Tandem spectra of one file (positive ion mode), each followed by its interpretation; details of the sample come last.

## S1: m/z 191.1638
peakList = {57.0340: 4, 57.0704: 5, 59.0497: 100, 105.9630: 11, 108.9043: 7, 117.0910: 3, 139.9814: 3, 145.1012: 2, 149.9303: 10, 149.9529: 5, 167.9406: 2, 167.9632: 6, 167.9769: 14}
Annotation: C10H23O3+; most likely C10H22O3 as [M+H]+. No structure assigned. Observed at 10.2 min.
Peak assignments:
  m/z 59.0497 C3H7O+
  m/z 57.0704 C4H9+
  m/z 57.0340 C3H5O+
Candidates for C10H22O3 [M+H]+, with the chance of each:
  1-(1-butoxypropan-2-yloxy)propan-2-ol, CCCCOCC(C)OCC(C)O, p=21%
  3-(3-butoxypropoxy)propan-1-ol, CCCCOCCCOCCCO (in silico), p=5%
  2-(2-butoxypropoxy)propan-1-ol, CCCCOC(C)COC(C)CO, p=4%
  something else, p=70%

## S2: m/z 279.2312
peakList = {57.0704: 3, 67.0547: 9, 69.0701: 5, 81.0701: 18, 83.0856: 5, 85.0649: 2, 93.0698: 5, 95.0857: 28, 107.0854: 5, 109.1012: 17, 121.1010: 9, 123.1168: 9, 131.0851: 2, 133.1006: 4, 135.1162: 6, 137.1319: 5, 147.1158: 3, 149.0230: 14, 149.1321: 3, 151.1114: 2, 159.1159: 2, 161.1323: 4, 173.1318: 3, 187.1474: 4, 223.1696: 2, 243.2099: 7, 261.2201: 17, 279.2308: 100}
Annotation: Ion formula C18H31O2+; adduct and structure open. Observed at 10.2 min.
Peak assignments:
  m/z 279.2308 precursor
  m/z 261.2201 C18H29O+ (loss of H2O)
  m/z 243.2099 C18H27+ (loss of 2 H2O)
  m/z 223.1696 C14H23O2+ (loss of C4H8)
  m/z 161.1323 C12H17+
  m/z 151.1114 C10H15O+
  m/z 149.1321 C11H17+
  m/z 147.1158 C11H15+
  m/z 137.1319 C10H17+
  m/z 135.1162 C10H15+
  m/z 133.1006 C10H13+
  m/z 131.0851 C10H11+
  m/z 123.1168 C9H15+
  m/z 121.1010 C9H13+
  m/z 109.1012 C8H13+
  m/z 107.0854 C8H11+
  m/z 95.0857 C7H11+
  m/z 93.0698 C7H9+
  m/z 85.0649 C5H9O+
  m/z 83.0856 C6H11+
  m/z 81.0701 C6H9+
  m/z 69.0701 C5H9+
  m/z 67.0547 C5H7+
  m/z 57.0704 C4H9+

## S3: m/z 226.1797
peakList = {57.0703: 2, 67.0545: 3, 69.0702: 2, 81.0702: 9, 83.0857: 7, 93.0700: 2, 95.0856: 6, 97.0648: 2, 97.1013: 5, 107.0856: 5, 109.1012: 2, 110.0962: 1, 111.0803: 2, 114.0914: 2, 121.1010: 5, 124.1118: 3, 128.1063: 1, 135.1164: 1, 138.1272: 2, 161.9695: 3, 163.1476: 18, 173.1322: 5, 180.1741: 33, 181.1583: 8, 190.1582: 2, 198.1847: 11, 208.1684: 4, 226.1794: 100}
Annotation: Ion formula C13H24NO2+; adduct and structure open. Observed at 10.2 min.
Peak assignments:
  m/z 226.1794 precursor
  m/z 208.1684 C13H22NO+ (loss of H2O)
  m/z 198.1847 C12H24NO+ (loss of CO)
  m/z 190.1582 C13H20N+ (loss of 2 H2O)
  m/z 181.1583 C12H21O+ (loss of CH3NO)
  m/z 180.1741 C12H22N+ (loss of CH2O2)
  m/z 173.1322 C13H17+ (loss of 2 H2O + NH3)
  m/z 163.1476 C12H19+ (loss of CH5NO2)
  m/z 138.1272 C9H16N+ (loss of C4H8O2)
  m/z 135.1164 C10H15+ (loss of C3H9NO2)
  m/z 128.1063 C7H14NO+ (loss of C6H10O)
  m/z 124.1118 C8H14N+
  m/z 121.1010 C9H13+
  m/z 114.0914 C6H12NO+
  m/z 111.0803 C7H11O+
  m/z 110.0962 C7H12N+
  m/z 109.1012 C8H13+
  m/z 107.0856 C8H11+
  m/z 97.1013 C7H13+
  m/z 97.0648 C6H9O+
  m/z 95.0856 C7H11+
  m/z 93.0700 C7H9+
  m/z 83.0857 C6H11+
  m/z 81.0702 C6H9+
  m/z 69.0702 C5H9+
  m/z 67.0545 C5H7+
  m/z 57.0703 C4H9+

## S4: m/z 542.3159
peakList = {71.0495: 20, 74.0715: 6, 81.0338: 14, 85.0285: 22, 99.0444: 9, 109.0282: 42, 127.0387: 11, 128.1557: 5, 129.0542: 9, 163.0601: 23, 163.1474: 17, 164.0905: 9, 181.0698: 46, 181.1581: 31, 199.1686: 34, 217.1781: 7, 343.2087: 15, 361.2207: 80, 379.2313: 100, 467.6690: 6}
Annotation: C24H48NO12+; most likely C24H44O12 as [M+NH4]+. No structure assigned. Observed at 10.3 min.
Peak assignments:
  m/z 379.2313 C18H35O8+
  m/z 361.2207 C18H33O7+
  m/z 199.1686 C12H23O2+
  m/z 181.1581 C12H21O+
  m/z 181.0698 C6H13O6+
  m/z 164.0905 C6H14NO4+
  m/z 163.1474 C12H19+
  m/z 163.0601 C6H11O5+
  m/z 129.0542 C6H9O3+
  m/z 127.0387 C6H7O3+
  m/z 109.0282 C6H5O2+
  m/z 99.0444 C5H7O2+
  m/z 85.0285 C4H5O2+
  m/z 81.0338 C5H5O+
  m/z 71.0495 C4H7O+

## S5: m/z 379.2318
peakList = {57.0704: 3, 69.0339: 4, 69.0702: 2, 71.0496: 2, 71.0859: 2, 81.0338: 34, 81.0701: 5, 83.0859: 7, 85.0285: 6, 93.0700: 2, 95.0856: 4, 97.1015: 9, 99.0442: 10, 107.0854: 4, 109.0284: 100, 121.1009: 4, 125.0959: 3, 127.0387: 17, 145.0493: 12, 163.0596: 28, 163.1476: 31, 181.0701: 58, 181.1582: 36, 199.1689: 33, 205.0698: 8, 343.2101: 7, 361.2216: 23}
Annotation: C18H35O8+; most likely C18H34O8 as [M+H]+. No structure assigned. Observed at 10.3 min.
Peak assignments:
  m/z 361.2216 C18H33O7+ (loss of H2O)
  m/z 343.2101 C18H31O6+ (loss of 2 H2O)
  m/z 205.0698 C8H13O6+
  m/z 199.1689 C12H23O2+
  m/z 181.1582 C12H21O+
  m/z 181.0701 C6H13O6+
  m/z 163.1476 C12H19+
  m/z 163.0596 C6H11O5+
  m/z 145.0493 C6H9O4+
  m/z 127.0387 C6H7O3+
  m/z 109.0284 C6H5O2+
  m/z 107.0854 C8H11+
  m/z 99.0442 C5H7O2+
  m/z 97.1015 C7H13+
  m/z 95.0856 C7H11+
  m/z 85.0285 C4H5O2+
  m/z 83.0859 C6H11+
  m/z 81.0701 C6H9+
  m/z 81.0338 C5H5O+
  m/z 69.0339 C4H5O+

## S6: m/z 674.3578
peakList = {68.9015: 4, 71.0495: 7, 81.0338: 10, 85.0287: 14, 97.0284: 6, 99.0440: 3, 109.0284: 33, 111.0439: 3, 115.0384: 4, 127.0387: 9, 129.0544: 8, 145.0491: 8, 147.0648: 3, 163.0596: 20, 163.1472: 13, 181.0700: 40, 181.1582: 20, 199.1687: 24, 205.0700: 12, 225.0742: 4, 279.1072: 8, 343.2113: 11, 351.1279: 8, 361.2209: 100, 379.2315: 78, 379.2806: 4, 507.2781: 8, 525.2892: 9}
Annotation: C29H56NO16+; most likely C29H52O16 as [M+NH4]+. No structure assigned. Observed at 10.3 min.
Peak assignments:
  m/z 525.2892 C24H45O12+
  m/z 507.2781 C24H43O11+
  m/z 379.2315 C18H35O8+
  m/z 361.2209 C18H33O7+
  m/z 351.1279 C14H23O10+
  m/z 343.2113 C18H31O6+
  m/z 279.1072 C11H19O8+
  m/z 205.0700 C8H13O6+
  m/z 199.1687 C12H23O2+
  m/z 181.1582 C12H21O+
  m/z 181.0700 C6H13O6+
  m/z 163.1472 C12H19+
  m/z 163.0596 C6H11O5+
  m/z 145.0491 C6H9O4+
  m/z 129.0544 C6H9O3+
  m/z 127.0387 C6H7O3+
  m/z 115.0384 C5H7O3+
  m/z 109.0284 C6H5O2+
  m/z 97.0284 C5H5O2+
  m/z 85.0287 C4H5O2+
  m/z 81.0338 C5H5O+
  m/z 71.0495 C4H7O+

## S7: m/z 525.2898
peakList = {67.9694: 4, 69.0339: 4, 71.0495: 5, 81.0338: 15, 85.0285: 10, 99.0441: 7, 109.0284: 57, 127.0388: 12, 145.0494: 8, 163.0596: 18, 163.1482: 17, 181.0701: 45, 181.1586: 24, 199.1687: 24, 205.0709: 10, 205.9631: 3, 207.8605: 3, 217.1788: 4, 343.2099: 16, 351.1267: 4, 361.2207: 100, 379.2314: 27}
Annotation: Ion formula C24H45O12+; adduct and structure open. Observed at 10.4 min.
Peak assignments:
  m/z 379.2314 C18H35O8+
  m/z 361.2207 C18H33O7+
  m/z 351.1267 C14H23O10+
  m/z 343.2099 C18H31O6+
  m/z 217.1788 C12H25O3+
  m/z 205.0709 C8H13O6+
  m/z 199.1687 C12H23O2+
  m/z 181.1586 C12H21O+
  m/z 181.0701 C6H13O6+
  m/z 163.1482 C12H19+
  m/z 163.0596 C6H11O5+
  m/z 145.0494 C6H9O4+
  m/z 127.0388 C6H7O3+
  m/z 109.0284 C6H5O2+
  m/z 99.0441 C5H7O2+
  m/z 85.0285 C4H5O2+
  m/z 81.0338 C5H5O+
  m/z 71.0495 C4H7O+
  m/z 69.0339 C4H5O+

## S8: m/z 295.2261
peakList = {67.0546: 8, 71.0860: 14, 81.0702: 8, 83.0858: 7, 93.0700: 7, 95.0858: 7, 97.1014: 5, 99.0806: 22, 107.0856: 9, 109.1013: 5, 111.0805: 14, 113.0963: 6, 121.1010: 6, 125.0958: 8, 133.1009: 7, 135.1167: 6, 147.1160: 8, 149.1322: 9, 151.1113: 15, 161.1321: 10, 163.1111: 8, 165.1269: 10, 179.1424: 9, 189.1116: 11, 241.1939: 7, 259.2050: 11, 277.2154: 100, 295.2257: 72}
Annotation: Ion formula C18H31O3+; adduct and structure open. Observed at 10.4 min.
Peak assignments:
  m/z 295.2257 precursor
  m/z 277.2154 C18H29O2+ (loss of H2O)
  m/z 259.2050 C18H27O+ (loss of 2 H2O)
  m/z 241.1939 C18H25+ (loss of 3 H2O)
  m/z 179.1424 C12H19O+
  m/z 165.1269 C11H17O+
  m/z 163.1111 C11H15O+
  m/z 161.1321 C12H17+
  m/z 151.1113 C10H15O+
  m/z 149.1322 C11H17+
  m/z 147.1160 C11H15+
  m/z 135.1167 C10H15+
  m/z 133.1009 C10H13+
  m/z 125.0958 C8H13O+
  m/z 121.1010 C9H13+
  m/z 113.0963 C7H13O+
  m/z 111.0805 C7H11O+
  m/z 109.1013 C8H13+
  m/z 107.0856 C8H11+
  m/z 99.0806 C6H11O+
  m/z 97.1014 C7H13+
  m/z 95.0858 C7H11+
  m/z 93.0700 C7H9+
  m/z 83.0858 C6H11+
  m/z 81.0702 C6H9+
  m/z 71.0860 C5H11+
  m/z 67.0546 C5H7+

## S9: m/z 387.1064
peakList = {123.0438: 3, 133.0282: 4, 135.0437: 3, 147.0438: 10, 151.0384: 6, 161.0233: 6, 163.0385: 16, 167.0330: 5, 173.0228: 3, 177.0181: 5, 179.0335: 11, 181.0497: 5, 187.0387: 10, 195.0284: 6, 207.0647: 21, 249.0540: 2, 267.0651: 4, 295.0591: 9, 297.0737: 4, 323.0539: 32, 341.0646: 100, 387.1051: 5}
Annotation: C20H19O8+; most likely C20H18O8 as [M+H]+. No structure assigned. Observed at 10.4 min.
Peak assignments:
  m/z 387.1051 precursor
  m/z 341.0646 C18H13O7+ (loss of C2H6O)
  m/z 323.0539 C18H11O6+ (loss of C2H8O2)
  m/z 295.0591 C17H11O5+ (loss of C3H8O3)
  m/z 207.0647 C11H11O4+
  m/z 195.0284 C9H7O5+
  m/z 187.0387 C11H7O3+
  m/z 181.0497 C9H9O4+
  m/z 179.0335 C9H7O4+
  m/z 177.0181 C9H5O4+
  m/z 167.0330 C8H7O4+
  m/z 163.0385 C9H7O3+
  m/z 161.0233 C9H5O3+
  m/z 151.0384 C8H7O3+
  m/z 147.0438 C9H7O2+
  m/z 133.0282 C8H5O2+
Candidates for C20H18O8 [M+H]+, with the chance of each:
  CCOC(=O)C=Cc1ccc2c(c1)OC(C(=O)O)C(c1ccc(O)c(O)c1)O2, p=45%
  CCOC(=O)C(=Cc1ccc(O)c(O)c1)Oc1ccc(C=CC(=O)O)cc1O (in silico), p=3%
  something else, p=52%

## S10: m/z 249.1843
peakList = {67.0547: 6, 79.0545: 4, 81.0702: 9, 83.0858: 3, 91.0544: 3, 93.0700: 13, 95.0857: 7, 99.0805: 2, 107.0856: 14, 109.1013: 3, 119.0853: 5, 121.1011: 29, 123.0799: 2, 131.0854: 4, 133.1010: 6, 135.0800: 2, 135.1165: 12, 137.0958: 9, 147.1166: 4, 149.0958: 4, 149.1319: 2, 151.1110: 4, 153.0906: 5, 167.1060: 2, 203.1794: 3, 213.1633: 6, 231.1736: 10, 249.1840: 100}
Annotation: Ion formula C16H25O2+; adduct and structure open. Observed at 10.4 min.
Peak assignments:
  m/z 249.1840 precursor
  m/z 231.1736 C16H23O+ (loss of H2O)
  m/z 213.1633 C16H21+ (loss of 2 H2O)
  m/z 203.1794 C15H23+ (loss of CH2O2)
  m/z 167.1060 C10H15O2+ (loss of C6H10)
  m/z 153.0906 C9H13O2+ (loss of C7H12)
  m/z 151.1110 C10H15O+ (loss of C6H10O)
  m/z 149.1319 C11H17+
  m/z 149.0958 C10H13O+
  m/z 147.1166 C11H15+
  m/z 137.0958 C9H13O+
  m/z 135.1165 C10H15+
  m/z 135.0800 C9H11O+
  m/z 133.1010 C10H13+
  m/z 131.0854 C10H11+
  m/z 123.0799 C8H11O+
  m/z 121.1011 C9H13+
  m/z 119.0853 C9H11+
  m/z 109.1013 C8H13+
  m/z 107.0856 C8H11+
  m/z 99.0805 C6H11O+
  m/z 95.0857 C7H11+
  m/z 93.0700 C7H9+
  m/z 91.0544 C7H7+
  m/z 83.0858 C6H11+
  m/z 81.0702 C6H9+
  m/z 79.0545 C6H7+
  m/z 67.0547 C5H7+

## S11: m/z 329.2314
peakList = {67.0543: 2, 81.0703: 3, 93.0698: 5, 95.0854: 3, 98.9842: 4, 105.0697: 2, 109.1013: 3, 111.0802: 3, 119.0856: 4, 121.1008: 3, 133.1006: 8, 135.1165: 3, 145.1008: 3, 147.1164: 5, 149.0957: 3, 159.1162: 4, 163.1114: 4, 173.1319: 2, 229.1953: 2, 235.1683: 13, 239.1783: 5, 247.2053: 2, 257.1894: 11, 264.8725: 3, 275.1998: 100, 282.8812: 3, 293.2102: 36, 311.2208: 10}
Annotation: Ion formula C18H33O5+; adduct and structure open. Observed at 10.5 min.
Peak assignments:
  m/z 311.2208 C18H31O4+ (loss of H2O)
  m/z 293.2102 C18H29O3+ (loss of 2 H2O)
  m/z 275.1998 C18H27O2+ (loss of 3 H2O)
  m/z 257.1894 C18H25O+ (loss of H8O4)
  m/z 239.1783 C18H23+ (loss of H10O5)
  m/z 235.1683 C15H23O2+ (loss of C3H10O3)
  m/z 147.1164 C11H15+
  m/z 133.1006 C10H13+
  m/z 93.0698 C7H9+

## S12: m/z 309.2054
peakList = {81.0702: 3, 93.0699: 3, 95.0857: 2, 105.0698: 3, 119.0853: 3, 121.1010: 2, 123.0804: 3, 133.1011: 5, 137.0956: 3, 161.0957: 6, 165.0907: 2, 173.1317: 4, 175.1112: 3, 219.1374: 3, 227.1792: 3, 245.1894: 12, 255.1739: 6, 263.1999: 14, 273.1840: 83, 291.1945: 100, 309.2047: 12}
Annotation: Ion formula C18H29O4+; adduct and structure open. Observed at 10.5 min.
Peak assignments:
  m/z 309.2047 precursor
  m/z 291.1945 C18H27O3+ (loss of H2O)
  m/z 273.1840 C18H25O2+ (loss of 2 H2O)
  m/z 263.1999 C17H27O2+ (loss of CH2O2)
  m/z 255.1739 C18H23O+ (loss of 3 H2O)
  m/z 245.1894 C17H25O+ (loss of CH2O2 + H2O)
  m/z 161.0957 C11H13O+
  m/z 133.1011 C10H13+

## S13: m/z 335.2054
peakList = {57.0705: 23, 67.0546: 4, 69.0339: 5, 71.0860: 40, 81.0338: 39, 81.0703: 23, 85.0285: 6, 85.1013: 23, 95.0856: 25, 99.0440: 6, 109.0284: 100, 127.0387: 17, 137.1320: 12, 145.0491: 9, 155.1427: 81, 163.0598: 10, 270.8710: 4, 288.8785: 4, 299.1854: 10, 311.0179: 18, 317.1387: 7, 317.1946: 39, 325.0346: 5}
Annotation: C16H31O7+; most likely C16H30O7 as [M+H]+. No structure assigned. Observed at 10.6 min.
Peak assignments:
  m/z 317.1946 C16H29O6+ (loss of H2O)
  m/z 299.1854 C16H27O5+ (loss of 2 H2O)
  m/z 163.0598 C6H11O5+
  m/z 155.1427 C10H19O+
  m/z 145.0491 C6H9O4+
  m/z 137.1320 C10H17+
  m/z 127.0387 C6H7O3+
  m/z 109.0284 C6H5O2+
  m/z 99.0440 C5H7O2+
  m/z 95.0856 C7H11+
  m/z 85.1013 C6H13+
  m/z 85.0285 C4H5O2+
  m/z 81.0703 C6H9+
  m/z 81.0338 C5H5O+
  m/z 71.0860 C5H11+
  m/z 69.0339 C4H5O+
  m/z 67.0546 C5H7+
  m/z 57.0705 C4H9+
Candidates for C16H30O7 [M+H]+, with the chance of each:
  [(2R,3R,5S,6R)-2,3,4,5,6-pentahydroxycyclohexyl] decanoate, CCCCCCCCCC(=O)OC1C(O)C(O)C(O)C(O)C1O, p=27%
  CCCCCCCCCC(=O)OCC1OC(O)C(O)C(O)C1O, p=12%
  [(2R,3R,4S,5R)-2,3,4,5-tetrahydroxy-6-oxohexyl] decanoate, CCCCCCCCCC(=O)OCC(O)C(O)C(O)C(O)C=O, p=4%
  something else, p=57%

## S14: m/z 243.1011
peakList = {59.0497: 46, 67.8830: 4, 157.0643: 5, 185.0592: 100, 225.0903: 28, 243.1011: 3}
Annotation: Ion formula C15H15O3+; adduct and structure open. Observed at 10.6 min.
Peak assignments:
  m/z 243.1011 precursor
  m/z 225.0903 C15H13O2+ (loss of H2O)
  m/z 185.0592 C12H9O2+ (loss of C3H6O)
  m/z 157.0643 C11H9O+ (loss of C4H6O2)
  m/z 59.0497 C3H7O+

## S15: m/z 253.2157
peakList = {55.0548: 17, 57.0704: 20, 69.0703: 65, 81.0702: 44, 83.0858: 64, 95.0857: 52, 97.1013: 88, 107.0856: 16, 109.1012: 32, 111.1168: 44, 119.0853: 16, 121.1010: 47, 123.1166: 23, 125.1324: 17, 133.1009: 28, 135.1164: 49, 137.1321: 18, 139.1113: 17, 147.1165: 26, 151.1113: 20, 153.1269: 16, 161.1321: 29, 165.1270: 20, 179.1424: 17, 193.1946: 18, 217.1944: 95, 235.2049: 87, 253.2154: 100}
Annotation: Ion formula C16H29O2+; adduct and structure open. Observed at 10.7 min.
Peak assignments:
  m/z 253.2154 precursor
  m/z 235.2049 C16H27O+ (loss of H2O)
  m/z 217.1944 C16H25+ (loss of 2 H2O)
  m/z 193.1946 C14H25+ (loss of C2H4O2)
  m/z 179.1424 C12H19O+ (loss of C4H10O)
  m/z 165.1270 C11H17O+ (loss of C5H12O)
  m/z 153.1269 C10H17O+
  m/z 151.1113 C10H15O+
  m/z 139.1113 C9H15O+
  m/z 137.1321 C10H17+
  m/z 135.1164 C10H15+
  m/z 133.1009 C10H13+
  m/z 125.1324 C9H17+
  m/z 123.1166 C9H15+
  m/z 121.1010 C9H13+
  m/z 119.0853 C9H11+
  m/z 111.1168 C8H15+
  m/z 109.1012 C8H13+
  m/z 107.0856 C8H11+
  m/z 97.1013 C7H13+
  m/z 95.0857 C7H11+
  m/z 83.0858 C6H11+
  m/z 81.0702 C6H9+
  m/z 69.0703 C5H9+
  m/z 57.0704 C4H9+
  m/z 55.0548 C4H7+

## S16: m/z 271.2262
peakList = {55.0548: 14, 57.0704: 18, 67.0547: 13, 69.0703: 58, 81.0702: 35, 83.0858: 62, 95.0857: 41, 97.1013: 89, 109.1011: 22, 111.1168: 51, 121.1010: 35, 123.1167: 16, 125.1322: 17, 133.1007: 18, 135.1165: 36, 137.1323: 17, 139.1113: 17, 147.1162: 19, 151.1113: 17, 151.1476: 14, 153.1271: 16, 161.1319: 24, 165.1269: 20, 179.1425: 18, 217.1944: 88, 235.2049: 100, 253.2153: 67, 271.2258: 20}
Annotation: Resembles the [M+H]+ spectrum of 16-hydroxypalmitic acid (O=C(O)CCCCCCCCCCCCCCCO, m/z 273.2424); the precursor differs by -H2. Ion C16H31O3+, neutral C16H30O3. Reads as two fewer hydrogens (one more ring or double bond). The formula is firmer than the structure. Observed at 10.7 min.
Peak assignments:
  m/z 271.2258 precursor
  m/z 253.2153 C16H29O2+ (loss of H2O)
  m/z 235.2049 C16H27O+ (loss of 2 H2O)
  m/z 217.1944 C16H25+ (loss of 3 H2O)
  m/z 153.1271 C10H17O+
  m/z 147.1162 C11H15+
  m/z 139.1113 C9H15O+
  m/z 137.1323 C10H17+
  m/z 135.1165 C10H15+
  m/z 133.1007 C10H13+
  m/z 125.1322 C9H17+
  m/z 123.1167 C9H15+
  m/z 121.1010 C9H13+
  m/z 111.1168 C8H15+
  m/z 109.1011 C8H13+
  m/z 97.1013 C7H13+
  m/z 95.0857 C7H11+
  m/z 83.0858 C6H11+
  m/z 81.0702 C6H9+
  m/z 69.0703 C5H9+
  m/z 67.0547 C5H7+
  m/z 57.0704 C4H9+
  m/z 55.0548 C4H7+

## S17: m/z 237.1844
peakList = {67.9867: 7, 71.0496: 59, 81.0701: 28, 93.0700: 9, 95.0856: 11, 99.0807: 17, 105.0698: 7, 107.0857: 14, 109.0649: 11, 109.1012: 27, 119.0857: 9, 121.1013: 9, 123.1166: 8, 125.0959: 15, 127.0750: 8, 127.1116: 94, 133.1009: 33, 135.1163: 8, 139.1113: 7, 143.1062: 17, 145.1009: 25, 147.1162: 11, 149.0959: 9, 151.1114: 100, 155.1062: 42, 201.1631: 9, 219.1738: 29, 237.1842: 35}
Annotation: Ion formula C15H25O2+; adduct and structure open. Observed at 10.8 min.
Peak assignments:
  m/z 237.1842 precursor
  m/z 219.1738 C15H23O+ (loss of H2O)
  m/z 201.1631 C15H21+ (loss of 2 H2O)
  m/z 155.1062 C9H15O2+ (loss of C6H10)
  m/z 151.1114 C10H15O+ (loss of C5H10O)
  m/z 149.0959 C10H13O+ (loss of C5H12O)
  m/z 147.1162 C11H15+ (loss of C4H10O2)
  m/z 143.1062 C8H15O2+ (loss of C7H10)
  m/z 139.1113 C9H15O+ (loss of C6H10O)
  m/z 135.1163 C10H15+
  m/z 133.1009 C10H13+
  m/z 127.1116 C8H15O+
  m/z 127.0750 C7H11O2+
  m/z 125.0959 C8H13O+
  m/z 123.1166 C9H15+
  m/z 121.1013 C9H13+
  m/z 119.0857 C9H11+
  m/z 109.1012 C8H13+
  m/z 109.0649 C7H9O+
  m/z 107.0857 C8H11+
  m/z 105.0698 C8H9+
  m/z 99.0807 C6H11O+
  m/z 95.0856 C7H11+
  m/z 93.0700 C7H9+
  m/z 81.0701 C6H9+
  m/z 71.0496 C4H7O+

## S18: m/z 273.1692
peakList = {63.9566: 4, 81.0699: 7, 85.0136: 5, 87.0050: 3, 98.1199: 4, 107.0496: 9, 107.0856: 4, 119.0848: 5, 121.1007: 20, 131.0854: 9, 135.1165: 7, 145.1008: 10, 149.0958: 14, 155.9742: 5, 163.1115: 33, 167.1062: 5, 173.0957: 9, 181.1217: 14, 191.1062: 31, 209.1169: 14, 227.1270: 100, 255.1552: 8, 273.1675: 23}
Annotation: C14H25O5+; most likely C14H24O5 as [M+H]+. No structure assigned. Observed at 10.9 min.
Peak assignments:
  m/z 273.1675 precursor
  m/z 227.1270 C12H19O4+ (loss of C2H6O)
  m/z 209.1169 C12H17O3+ (loss of C2H8O2)
  m/z 191.1062 C12H15O2+ (loss of C2H10O3)
  m/z 181.1217 C11H17O2+ (loss of C3H8O3)
  m/z 173.0957 C12H13O+
  m/z 167.1062 C10H15O2+
  m/z 163.1115 C11H15O+
  m/z 149.0958 C10H13O+
  m/z 145.1008 C11H13+
  m/z 135.1165 C10H15+
  m/z 131.0854 C10H11+
  m/z 121.1007 C9H13+
  m/z 119.0848 C9H11+
  m/z 107.0496 C7H7O+
  m/z 81.0699 C6H9+

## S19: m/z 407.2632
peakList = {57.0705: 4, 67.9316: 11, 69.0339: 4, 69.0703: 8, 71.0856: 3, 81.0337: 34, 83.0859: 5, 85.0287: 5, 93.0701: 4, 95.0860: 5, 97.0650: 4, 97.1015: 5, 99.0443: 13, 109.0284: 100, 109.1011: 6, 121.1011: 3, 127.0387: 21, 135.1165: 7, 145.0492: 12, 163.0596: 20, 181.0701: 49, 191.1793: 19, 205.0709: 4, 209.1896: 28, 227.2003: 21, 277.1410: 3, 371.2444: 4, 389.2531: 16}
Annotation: Ion formula C20H39O8+; adduct and structure open. Observed at 10.9 min.
Peak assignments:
  m/z 389.2531 C20H37O7+ (loss of H2O)
  m/z 227.2003 C14H27O2+
  m/z 209.1896 C14H25O+
  m/z 191.1793 C14H23+
  m/z 181.0701 C6H13O6+
  m/z 163.0596 C6H11O5+
  m/z 145.0492 C6H9O4+
  m/z 135.1165 C10H15+
  m/z 127.0387 C6H7O3+
  m/z 109.1011 C8H13+
  m/z 109.0284 C6H5O2+
  m/z 99.0443 C5H7O2+
  m/z 97.1015 C7H13+
  m/z 97.0650 C6H9O+
  m/z 95.0860 C7H11+
  m/z 93.0701 C7H9+
  m/z 85.0287 C4H5O2+
  m/z 83.0859 C6H11+
  m/z 81.0337 C5H5O+
  m/z 69.0703 C5H9+
  m/z 69.0339 C4H5O+
  m/z 57.0705 C4H9+

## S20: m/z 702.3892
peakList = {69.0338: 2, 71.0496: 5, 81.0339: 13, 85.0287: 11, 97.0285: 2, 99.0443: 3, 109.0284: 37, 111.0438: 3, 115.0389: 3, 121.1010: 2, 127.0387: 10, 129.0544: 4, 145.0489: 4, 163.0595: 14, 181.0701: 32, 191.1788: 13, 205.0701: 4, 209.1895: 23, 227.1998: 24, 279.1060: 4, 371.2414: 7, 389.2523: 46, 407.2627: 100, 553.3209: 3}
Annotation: C31H60NO16+; most likely C31H56O16 as [M+NH4]+. No structure assigned. Observed at 11.0 min.
Peak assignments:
  m/z 407.2627 C20H39O8+
  m/z 389.2523 C20H37O7+
  m/z 371.2414 C20H35O6+
  m/z 227.1998 C14H27O2+
  m/z 209.1895 C14H25O+
  m/z 205.0701 C8H13O6+
  m/z 191.1788 C14H23+
  m/z 181.0701 C6H13O6+
  m/z 163.0595 C6H11O5+
  m/z 145.0489 C6H9O4+
  m/z 127.0387 C6H7O3+
  m/z 109.0284 C6H5O2+
  m/z 85.0287 C4H5O2+
  m/z 81.0339 C5H5O+
  m/z 71.0496 C4H7O+

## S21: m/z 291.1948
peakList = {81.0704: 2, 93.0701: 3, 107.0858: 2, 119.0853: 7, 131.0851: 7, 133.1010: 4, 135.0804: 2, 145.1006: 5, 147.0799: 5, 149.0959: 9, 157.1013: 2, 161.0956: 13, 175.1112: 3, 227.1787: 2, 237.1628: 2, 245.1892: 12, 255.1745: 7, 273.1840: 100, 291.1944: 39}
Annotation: Ion formula C18H27O3+; adduct and structure open. Observed at 11.1 min.
Peak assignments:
  m/z 291.1944 precursor
  m/z 273.1840 C18H25O2+ (loss of H2O)
  m/z 255.1745 C18H23O+ (loss of 2 H2O)
  m/z 245.1892 C17H25O+ (loss of CH2O2)
  m/z 161.0956 C11H13O+
  m/z 149.0959 C10H13O+
  m/z 147.0799 C10H11O+
  m/z 145.1006 C11H13+
  m/z 133.1010 C10H13+
  m/z 131.0851 C10H11+
  m/z 119.0853 C9H11+

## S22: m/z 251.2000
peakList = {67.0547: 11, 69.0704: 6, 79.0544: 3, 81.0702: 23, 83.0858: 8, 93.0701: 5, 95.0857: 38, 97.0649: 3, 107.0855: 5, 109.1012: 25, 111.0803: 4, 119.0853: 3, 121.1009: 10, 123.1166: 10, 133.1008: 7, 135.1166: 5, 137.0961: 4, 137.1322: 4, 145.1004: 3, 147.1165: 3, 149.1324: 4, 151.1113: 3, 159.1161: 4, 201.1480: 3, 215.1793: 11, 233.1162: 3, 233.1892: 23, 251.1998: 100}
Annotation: Ion formula C16H27O2+; adduct and structure open. Observed at 11.1 min.
Peak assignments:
  m/z 251.1998 precursor
  m/z 233.1892 C16H25O+ (loss of H2O)
  m/z 215.1793 C16H23+ (loss of 2 H2O)
  m/z 151.1113 C10H15O+
  m/z 149.1324 C11H17+
  m/z 147.1165 C11H15+
  m/z 137.1322 C10H17+
  m/z 137.0961 C9H13O+
  m/z 135.1166 C10H15+
  m/z 133.1008 C10H13+
  m/z 123.1166 C9H15+
  m/z 121.1009 C9H13+
  m/z 119.0853 C9H11+
  m/z 111.0803 C7H11O+
  m/z 109.1012 C8H13+
  m/z 107.0855 C8H11+
  m/z 97.0649 C6H9O+
  m/z 95.0857 C7H11+
  m/z 93.0701 C7H9+
  m/z 83.0858 C6H11+
  m/z 81.0702 C6H9+
  m/z 79.0544 C6H7+
  m/z 69.0704 C5H9+
  m/z 67.0547 C5H7+

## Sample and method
Sample origin: Solanum
Acquired on: Q Exactive Plus
Preparation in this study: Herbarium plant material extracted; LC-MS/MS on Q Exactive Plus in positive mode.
Study design: Herbarium leaf specimens from 15 Solanum species were profiled by untargeted LC-MS/MS. The design is a survey of species chemistry, with no treatment groups.
Method: positive mode, Q Exactive Plus
Material: herbarium plant specimen
Title: RFA Herbarium Solanum samples 2018
Repository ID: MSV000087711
